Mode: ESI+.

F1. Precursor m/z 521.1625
over 70% at m/z 349.089 [C15H18NaO8+],521.163 [C23H30NaO12+ precursor].
30 to 70% at m/z 213.073 [C8H14NaO5+].
10 to 30% at m/z 331.079 [C15H16NaO7+].
up to 10% at m/z 147.044,289.068.
-> Likely formula C23H30O12 ([M+Na]+, ion C23H30NaO12+). Class: Fatty Acyls. RT = 5.5 min.
Possible structures for C23H30O12 [M+Na]+ (probability): CC(C)CC(CC(=O)O)(OC1OC(COC(=O)C=Cc2ccc(O)cc2)C(O)C(O)C1O)C(=O)O (in silico), p=10% | something else, p=90%

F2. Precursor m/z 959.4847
over 70% at m/z 469.331 [C30H45O4+].
30 to 70% at m/z 441.336 [C29H45O3+],487.342 [C30H47O5+].
10 to 30% at m/z 85.029 [C4H5O2+],97.029 [C5H5O2+],111.044 [C6H7O2+],115.039 [C5H7O3+],129.055 [C6H9O3+],141.018 [C6H5O4+],147.065 [C6H11O4+],149.133 [C11H17+],177.164 [C13H21+],203.180 [C15H23+],407.329 [C29H43O+],411.285,423.325 [C29H43O2+],439.321 [C29H43O3+],451.320 [C30H43O3+].
up to 10% at m/z 305.087 [C12H17O9+],395.332 [C28H43O+],433.309 [C30H41O2+],457.331 [C29H45O4+].
-> Likely formula C47H74O20 ([M+H]+, ion C47H75O20+). RT = 5.6 min

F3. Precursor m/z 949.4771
over 70% at m/z 477.121 [C17H26NaO14+],949.474 [C47H74NaO18+ precursor].
10 to 30% at m/z 301.089 [C11H18NaO8+],385.109 [C15H22NaO10+],415.122 [C16H24NaO11+],433.133,495.133.
up to 10% at m/z 119.011,137.020 [C5H6NaO3+],269.061,319.100,349.075 [C11H18NaO11+],361.111,397.112,459.110 [C17H24NaO13+],815.455.
-> Likely formula C47H74O18 ([M+Na]+, ion C47H74NaO18+). RT = 6.1 min

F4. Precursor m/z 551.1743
over 70% at m/z 379.100 [C16H20NaO9+],551.173 [C24H32NaO13+ precursor].
30 to 70% at m/z 213.073 [C8H14NaO5+].
10 to 30% at m/z 361.089 [C16H18NaO8+].
up to 10% at m/z 159.092,177.055,188.070,205.097,303.170,319.080.
-> Likely formula C24H32O13 ([M+Na]+, ion C24H32NaO13+). RT = 5.6 min

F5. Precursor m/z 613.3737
over 70% at m/z 261.185 [C17H25O2+],419.330 [C30H43O+].
30 to 70% at m/z 95.086 [C7H11+],107.086 [C8H11+],109.102 [C8H13+],133.101 [C10H13+],135.117 [C10H15+],147.117 [C11H15+],149.132 [C11H17+],159.117 [C12H15+],161.132 [C12H17+],173.132 [C13H17+],175.148 [C13H19+],177.164 [C13H21+],189.164 [C14H21+],201.164 [C15H21+],243.174 [C17H23O+],289.217,351.179,437.342 [C30H45O2+],595.364 [C36H51O7+ (H2O lost)],613.375 [C36H53O8+ precursor].
-> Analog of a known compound (CC(=O)OCC1(C)C(OC(C)=O)CCC2(C)CC3CCC4C(=CC(=O)C5C(C)(C)C(OC(C)=O)CCC45C)CC3(C)CC21); mass difference +13.9793, +O -H2. 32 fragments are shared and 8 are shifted. So [M+H]+ of C36H52O8. Reads as CH2 oxidized to a carbonyl. Treat the relationship as a lead only. RT = 6.0 min

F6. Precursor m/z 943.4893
over 70% at m/z 453.336 [C30H45O3+].
30 to 70% at m/z 85.029 [C4H5O2+],141.018 [C6H5O4+],471.348 [C30H47O4+].
10 to 30% at m/z 95.086 [C7H11+],97.029 [C5H5O2+],109.102 [C8H13+],111.044 [C6H7O2+],129.055 [C6H9O3+],147.065 [C6H11O4+],189.164 [C14H21+],201.164 [C15H21+],203.180 [C15H23+],215.179 [C16H23+],217.195 [C16H25+],225.075 [C11H13O5+],243.086 [C11H15O6+],407.333,413.306 [C27H41O3+],423.357,435.324 [C30H43O2+],441.336 [C29H45O3+].
-> Composition C47H75O19+; not identified further. RT = 5.9 min

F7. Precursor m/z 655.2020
over 70% at m/z 493.149 [C27H25O9+].
30 to 70% at m/z 283.060 [C16H11O5+],475.139 [C27H23O8+].
up to 10% at m/z 85.029 [C4H5O2+],161.060,193.086,255.064,285.075 [C16H13O5+],463.139 [C26H23O8+].
-> Likely formula C33H34O14 ([M+H]+, ion C33H35O14+). Class: Isoflavonoids. RT = 5.9 min.
Possible structures for C33H34O14 [M+H]+ (probability): COc1ccc(-c2coc3c4c(ccc3c2=O)OC(c2cc(OC)c(O)c(OC)c2)C(COC2OC(CO)C(O)C(O)C2O)O4)cc1 (in silico), p=11% | COc1ccc(-c2coc3c4c(ccc3c2=O)OC(c2cc(OC)c(OC3OC(CO)C(O)C(O)C3O)c(OC)c2)C(CO)O4)cc1 (in silico), p=6% | something else, p=83%

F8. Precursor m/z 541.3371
over 70% at m/z 127.039 [C6H7O3+].
30 to 70% at m/z 81.070 [C6H9+],85.029 [C4H5O2+],95.086 [C7H11+],109.029 [C6H5O2+],273.185 [C18H25O2+],481.088.
10 to 30% at m/z 69.034 [C4H5O+],97.029 [C5H5O2+],99.044 [C5H7O2+],105.019 [C3H5O4+],109.101 [C8H13+],123.117 [C9H15+],145.049 [C6H9O4+],149.133 [C11H17+],159.029 [C6H7O5+],231.050 [C9H11O7+],279.038,293.284 [C20H37O+],347.222 [C21H31O4+],383.294 [C26H39O2+],401.305 [C26H41O3+].
-> Composition C29H49O9+; not identified further. RT = 5.9 min

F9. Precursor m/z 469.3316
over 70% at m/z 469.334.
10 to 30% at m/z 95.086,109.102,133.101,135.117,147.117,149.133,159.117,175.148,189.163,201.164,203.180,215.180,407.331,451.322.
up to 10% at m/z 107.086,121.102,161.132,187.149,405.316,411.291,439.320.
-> No confident match or formula. RT = 5.7 min

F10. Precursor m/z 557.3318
over 70% at m/z 127.039 [C6H7O3+].
30 to 70% at m/z 81.070 [C6H9+],85.029 [C4H5O2+],95.086 [C7H11+],109.029 [C6H5O2+],109.101 [C8H13+],149.133 [C11H17+],273.257 [C20H33+],291.268 [C20H35O+],309.279 [C20H37O2+].
10 to 30% at m/z 69.034 [C4H5O+],81.034 [C5H5O+],83.086 [C6H11+],121.101 [C9H13+],123.117 [C9H15+],133.101 [C10H13+],135.117 [C10H15+],145.050 [C6H9O4+],163.148 [C12H19+],231.050 [C9H11O7+],279.268 [C19H35O+],557.337 [C29H49O10+ precursor].
-> Composition C29H49O10+; not identified further. Class: Prenol lipids. RT = 6.0 min

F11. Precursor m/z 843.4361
over 70% at m/z 469.331 [C30H45O4+].
30 to 70% at m/z 141.018 [C6H5O4+],423.326 [C29H43O2+],441.336 [C29H45O3+],451.321 [C30H43O3+],487.342 [C30H47O5+].
10 to 30% at m/z 109.101 [C8H13+],135.117 [C10H15+],145.050 [C6H9O4+],149.132 [C11H17+],161.132 [C12H17+],163.060 [C6H11O5+],177.164 [C13H21+],189.164 [C14H21+],201.164 [C15H21+],203.180 [C15H23+],367.299 [C26H39O+],395.331 [C28H43O+],407.330 [C29H43O+],411.288 [C27H39O3+],439.320 [C29H43O3+],457.331 [C29H45O4+].
-> Likely formula C42H66O17 ([M+H]+, ion C42H67O17+). RT = 5.5 min

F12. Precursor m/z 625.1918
over 70% at m/z 463.138 [C26H23O8+].
30 to 70% at m/z 283.060 [C16H11O5+],445.128 [C26H21O7+].
10 to 30% at m/z 625.188 [C32H33O13+ precursor].
up to 10% at m/z 85.029 [C4H5O2+],127.039,131.049,163.075,255.065 [C15H11O4+],284.064,285.075 [C16H13O5+],433.128 [C25H21O7+].
-> Likely formula C32H32O13 ([M+H]+, ion C32H33O13+). Class: Isoflavonoids. RT = 6.0 min.
Possible structures for C32H32O13 [M+H]+ (probability): COc1ccc(-c2coc3c4c(ccc3c2=O)OC(c2ccc(O)c(OC)c2)C(COC2OC(CO)C(O)C(O)C2O)O4)cc1 (in silico), p=15% | something else, p=85%

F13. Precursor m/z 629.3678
over 70% at m/z 453.336 [C30H45O3+].
30 to 70% at m/z 95.086 [C7H11+],109.102 [C8H13+],135.117 [C10H15+],149.133 [C11H17+],189.164 [C14H21+],201.164 [C15H21+],203.179 [C15H23+],435.326 [C30H43O2+].
10 to 30% at m/z 121.101 [C9H13+],133.101 [C10H13+],147.117 [C11H15+],159.117 [C12H15+],161.133 [C12H17+],173.133 [C13H17+],175.148 [C13H19+],177.164 [C13H21+],187.148 [C14H19+],215.179 [C16H23+],277.180 [C17H25O3+],365.197 [C20H29O6+],629.362 [C36H53O9+ precursor].
-> Composition C36H53O9+; not identified further. RT = 5.7 min

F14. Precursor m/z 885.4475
over 70% at m/z 469.331 [C30H45O4+].
30 to 70% at m/z 205.071 [C8H13O6+],441.336 [C29H45O3+],451.321 [C30H43O3+].
10 to 30% at m/z 85.029 [C4H5O2+],97.029 [C5H5O2+],127.039 [C6H7O3+],135.117 [C10H15+],141.019 [C6H5O4+],149.133 [C11H17+],177.164 [C13H21+],187.060 [C8H11O5+],189.164 [C14H21+],201.164 [C15H21+],203.179 [C15H23+],405.315 [C29H41O+],407.331 [C29H43O+],411.290 [C27H39O3+],423.324 [C29H43O2+],433.311 [C30H41O2+],439.321 [C29H43O3+],487.341 [C30H47O5+].
-> Likely formula C44H68O18 ([M+H]+, ion C44H69O18+). RT = 5.9 min

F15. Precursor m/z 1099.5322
over 70% at m/z 419.330 [C30H43O+],437.341 [C30H45O2+].
30 to 70% at m/z 127.039 [C6H7O3+].
10 to 30% at m/z 141.018 [C6H5O4+],145.049 [C6H9O4+],149.133 [C11H17+],173.132 [C13H17+],175.148 [C13H19+],177.127 [C12H17O+],189.164 [C14H21+],191.143 [C13H19O+],201.164 [C15H21+],203.143 [C14H19O+],203.179 [C15H23+],205.158 [C14H21O+],207.174 [C14H23O+],217.158 [C15H21O+],219.174 [C15H23O+],231.174 [C16H23O+],379.299 [C27H39O+],407.330 [C29H43O+],455.351 [C30H47O3+].
-> Composition C54H83O23+; not identified further. RT = 5.6 min

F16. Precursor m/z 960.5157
over 70% at m/z 85.029 [C4H5O2+],453.336 [C30H45O3+].
30 to 70% at m/z 129.055 [C6H9O3+],147.065 [C6H11O4+],191.180 [C14H23+],409.346 [C29H45O+],425.340 [C29H45O2+],441.372 [C30H49O2+],471.346 [C30H47O4+].
10 to 30% at m/z 71.050 [C4H7O+],97.029 [C5H5O2+],111.044 [C6H7O2+],115.039 [C5H7O3+],141.018 [C6H5O4+],159.029 [C6H7O5+],163.060 [C6H11O5+],203.179 [C15H23+],205.195 [C15H25+],279.107 [C11H19O8+],305.087 [C12H17O9+],423.365,435.325 [C30H43O2+].
-> Likely formula C47H74O19 ([M+NH4]+, ion C47H78NO19+). RT = 5.8 min

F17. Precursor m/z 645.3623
over 70% at m/z 189.164 [C14H21+].
30 to 70% at m/z 95.086 [C7H11+],109.101 [C8H13+],135.117 [C10H15+],149.132 [C11H17+],175.148 [C13H19+],201.164 [C15H21+],203.179 [C15H23+],451.320 [C30H43O3+],469.331 [C30H45O4+].
10 to 30% at m/z 107.086 [C8H11+],121.101 [C9H13+],133.101 [C10H13+],147.117 [C11H15+],161.132 [C12H17+],187.148 [C14H19+],215.179 [C16H23+],217.159 [C15H21O+],293.174,365.196,405.315 [C29H41O+],407.330 [C29H43O+].
-> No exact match. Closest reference: 3-O-Galloylarjungenin, CC1(C)CCC2(C(=O)O)CCC3(C)C(=CCC4C5(C)CC(O)C(OC(=O)c6cc(O)c(O)c(O)c6)C(C)(CO)C5CCC43C)C2C1O ([M+H]+ 657.3633), shifted by -12.0000 (-C). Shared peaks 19, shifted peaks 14. That gives C36H52O10 ([M+H]+). Treat the relationship as a lead only. RT = 5.5 min

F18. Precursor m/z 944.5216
over 70% at m/z 455.352 [C30H47O3+].
30 to 70% at m/z 85.029 [C4H5O2+],129.055 [C6H9O3+],437.342 [C30H45O2+].
10 to 30% at m/z 71.050 [C4H7O+],83.050 [C5H7O+],97.029 [C5H5O2+],111.044 [C6H7O2+],115.039 [C5H7O3+],141.018 [C6H5O4+],147.065 [C6H11O4+],159.029 [C6H7O5+],177.164 [C13H21+],191.180 [C14H23+],205.195 [C15H25+],217.195 [C16H25+],225.075 [C11H13O5+],243.086 [C11H15O6+],247.169 [C16H23O2+],279.106 [C11H19O8+].
up to 10% at m/z 203.179 [C15H23+],305.086 [C12H17O9+].
-> Likely formula C47H74O18 ([M+NH4]+, ion C47H78NO18+). RT = 6.1 min

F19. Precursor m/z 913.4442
over 70% at m/z 105.019 [C3H5O4+],127.039 [C6H7O3+],145.049 [C6H9O4+],453.336 [C30H45O3+].
30 to 70% at m/z 85.029 [C4H5O2+],97.029 [C5H5O2+],203.179 [C15H23+],231.050 [C9H11O7+],435.327 [C30H43O2+],471.347 [C30H47O4+].
10 to 30% at m/z 109.029 [C6H5O2+],109.101 [C8H13+],141.018 [C6H5O4+],149.132 [C11H17+],159.029 [C6H7O5+],177.164 [C13H21+],201.163 [C15H21+],233.153 [C15H21O2+],249.061 [C9H13O8+],407.332 [C29H43O+],425.340 [C29H45O2+],441.335 [C29H45O3+].
-> Composition C45H69O19+; not identified further. RT = 5.7 min

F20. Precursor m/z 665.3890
over 70% at m/z 141.018 [C6H5O4+],453.336 [C30H45O3+].
30 to 70% at m/z 109.101 [C8H13+],203.179 [C15H23+],435.327 [C30H43O2+].
10 to 30% at m/z 95.086 [C7H11+],121.101 [C9H13+],149.133 [C11H17+],159.029 [C6H7O5+],161.132 [C12H17+],163.148 [C12H19+],175.148 [C13H19+],177.164 [C13H21+],189.164 [C14H21+],201.164 [C15H21+],215.179 [C16H23+],217.195 [C16H25+],233.154 [C15H21O2+],247.169 [C16H23O2+],407.331 [C29H43O+],441.336 [C29H45O3+],471.346 [C30H47O4+].
-> Likely formula C36H56O11 ([M+H]+, ion C36H57O11+). RT = 5.8 min

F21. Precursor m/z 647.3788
over 70% at m/z 189.164 [C14H21+],201.164 [C15H21+],453.336 [C30H45O3+].
30 to 70% at m/z 95.086 [C7H11+],109.101 [C8H13+],149.132 [C11H17+],159.029 [C6H7O5+],161.133 [C12H17+],187.148 [C14H19+],191.180 [C14H23+],203.179 [C15H23+],247.170 [C16H23O2+],435.327 [C30H43O2+].
10 to 30% at m/z 121.101 [C9H13+],135.117 [C10H15+],175.148 [C13H19+],177.164 [C13H21+],215.180 [C16H23+],217.195 [C16H25+],219.174 [C15H23O+],233.152,507.202.
-> Composition C36H55O10+; not identified further. RT = 5.8 min

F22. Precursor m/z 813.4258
over 70% at m/z 469.331 [C30H45O4+].
30 to 70% at m/z 141.018 [C6H5O4+],423.325 [C29H43O2+],441.336 [C29H45O3+],451.320 [C30H43O3+],487.341 [C30H47O5+].
10 to 30% at m/z 95.086 [C7H11+],97.029 [C5H5O2+],109.101 [C8H13+],135.117 [C10H15+],149.133 [C11H17+],159.029 [C6H7O5+],177.164 [C13H21+],189.164 [C14H21+],201.163 [C15H21+],203.179 [C15H23+],395.331 [C28H43O+],405.315 [C29H41O+],407.331 [C29H43O+],411.285,433.310 [C30H41O2+],439.319 [C29H43O3+].
-> Likely formula C41H64O16 ([M+H]+, ion C41H65O16+). RT = 5.6 min

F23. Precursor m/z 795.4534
over 70% at m/z 437.341 [C30H45O2+].
30 to 70% at m/z 141.018 [C6H5O4+],419.330 [C30H43O+],455.352 [C30H47O3+].
10 to 30% at m/z 71.050 [C4H7O+],83.050 [C5H7O+],85.029 [C4H5O2+],95.086 [C7H11+],111.044 [C6H7O2+],129.055 [C6H9O3+],135.117 [C10H15+],159.029 [C6H7O5+],193.159 [C13H21O+],219.174 [C15H23O+],231.174 [C16H23O+],261.185 [C17H25O2+],289.216 [C19H29O2+],305.087 [C12H17O9+].
up to 10% at m/z 109.101 [C8H13+],147.065 [C6H11O4+],189.163 [C14H21+],201.164 [C15H21+].
-> Likely formula C42H66O14 ([M+H]+, ion C42H67O14+). RT = 6.0 min

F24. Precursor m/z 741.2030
over 70% at m/z 493.149 [C27H25O9+].
30 to 70% at m/z 475.139 [C27H23O8+].
10 to 30% at m/z 283.060 [C16H11O5+],287.055 [C15H11O6+].
up to 10% at m/z 69.034,85.029 [C4H5O2+],97.029,109.029 [C6H5O2+],127.039 [C6H7O3+],193.086 [C11H13O3+],210.088,255.065,284.068,285.077 [C16H13O5+],433.112 [C21H21O10+],463.139 [C26H23O8+].
-> Likely formula C36H36O17 ([M+H]+, ion C36H37O17+). RT = 6.1 min

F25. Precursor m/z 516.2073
over 70% at m/z 147.044 [C9H7O2+].
10 to 30% at m/z 291.086 [C15H15O6+],309.097 [C15H17O7+].
up to 10% at m/z 165.055 [C9H9O3+].
-> Likely formula C23H30O12 ([M+NH4]+, ion C23H34NO12+). RT = 5.5 min

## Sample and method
Organism or sample type: Pueraria montana
Acquired on: Orbitrap Fusion
Study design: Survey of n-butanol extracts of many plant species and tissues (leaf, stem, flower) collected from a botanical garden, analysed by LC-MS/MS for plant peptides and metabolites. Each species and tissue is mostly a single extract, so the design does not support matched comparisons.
Setting: botanical garden, adult live plants
Title: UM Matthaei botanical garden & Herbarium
